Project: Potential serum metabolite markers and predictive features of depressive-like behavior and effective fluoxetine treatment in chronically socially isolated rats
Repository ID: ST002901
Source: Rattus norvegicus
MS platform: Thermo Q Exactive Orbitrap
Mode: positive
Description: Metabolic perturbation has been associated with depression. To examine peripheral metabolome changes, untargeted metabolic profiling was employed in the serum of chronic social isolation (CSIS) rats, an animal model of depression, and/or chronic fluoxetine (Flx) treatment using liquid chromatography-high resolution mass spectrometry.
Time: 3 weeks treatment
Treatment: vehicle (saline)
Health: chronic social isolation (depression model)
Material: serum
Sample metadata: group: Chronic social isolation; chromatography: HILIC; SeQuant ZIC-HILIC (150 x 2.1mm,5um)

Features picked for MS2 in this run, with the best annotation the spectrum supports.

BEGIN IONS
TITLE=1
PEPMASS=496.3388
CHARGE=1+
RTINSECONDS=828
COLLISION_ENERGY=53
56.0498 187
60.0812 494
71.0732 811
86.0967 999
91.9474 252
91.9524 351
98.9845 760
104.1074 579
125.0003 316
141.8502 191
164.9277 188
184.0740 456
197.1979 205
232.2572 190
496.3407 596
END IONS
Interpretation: Level 3: LPC 16:0 | C24H50NO7P | [M+H]+.
Peak assignments: m/z 56.0498 C3H6N+; m/z 60.0812 C3H10N+; m/z 86.0967 C5H12N+; m/z 98.9845 H4O4P+; m/z 104.1074 C5H14NO+; m/z 125.0003 C2H6O4P+; m/z 184.0740 C5H15NO4P+; m/z 496.3407 C24H51NO7P+ precursor

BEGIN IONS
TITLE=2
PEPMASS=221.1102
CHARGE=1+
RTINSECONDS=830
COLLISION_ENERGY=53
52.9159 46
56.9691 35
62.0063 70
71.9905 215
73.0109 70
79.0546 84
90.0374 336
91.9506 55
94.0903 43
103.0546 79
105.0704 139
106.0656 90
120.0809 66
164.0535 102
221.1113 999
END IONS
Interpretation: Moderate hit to Xylazine, Cc1cccc(C)c1NC1=NCCCS1; C12H16N2S as [M+H]+. The formula is firmer than the structure.
Peak assignments: m/z 62.0063 CH4NS+ (loss of C11H13N); m/z 71.9905 C2H2NS+ (loss of C10H15N); m/z 73.0109 C3H5S+ (loss of C9H12N2); m/z 90.0374 C3H8NS+ (loss of C9H9N); m/z 103.0546 C8H7+ (loss of C4H10N2S); m/z 105.0704 C8H9+ (loss of C4H8N2S); m/z 106.0656 C7H8N+ (loss of C5H9NS); m/z 120.0809 C8H10N+ (loss of C4H7NS); m/z 164.0535 C9H10NS+ (loss of C3H7N); m/z 221.1113 C12H17N2S+ precursor

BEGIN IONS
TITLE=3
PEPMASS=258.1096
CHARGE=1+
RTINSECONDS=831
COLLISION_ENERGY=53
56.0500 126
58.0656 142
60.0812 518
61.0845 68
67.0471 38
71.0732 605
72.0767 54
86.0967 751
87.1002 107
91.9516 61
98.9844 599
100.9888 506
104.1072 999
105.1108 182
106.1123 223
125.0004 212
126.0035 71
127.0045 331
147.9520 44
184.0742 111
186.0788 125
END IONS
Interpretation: C8H21NO6P, [M]+: Glycero-3-phosphocholine or an isomer (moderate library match). C[N+](C)(C)CCOP(=O)(O)OCC(O)CO.
Peak assignments: m/z 56.0500 C3H6N+; m/z 58.0656 C3H8N+; m/z 60.0812 C3H10N+ (loss of C5H11O6P); m/z 86.0967 C5H12N+ (loss of C3H9O6P); m/z 98.9844 H4O4P+ (loss of C8H17NO2); m/z 104.1072 C5H14NO+ (loss of C3H7O5P); m/z 125.0004 C2H6O4P+ (loss of C6H15NO2); m/z 184.0742 C5H15NO4P+ (loss of C3H6O2)
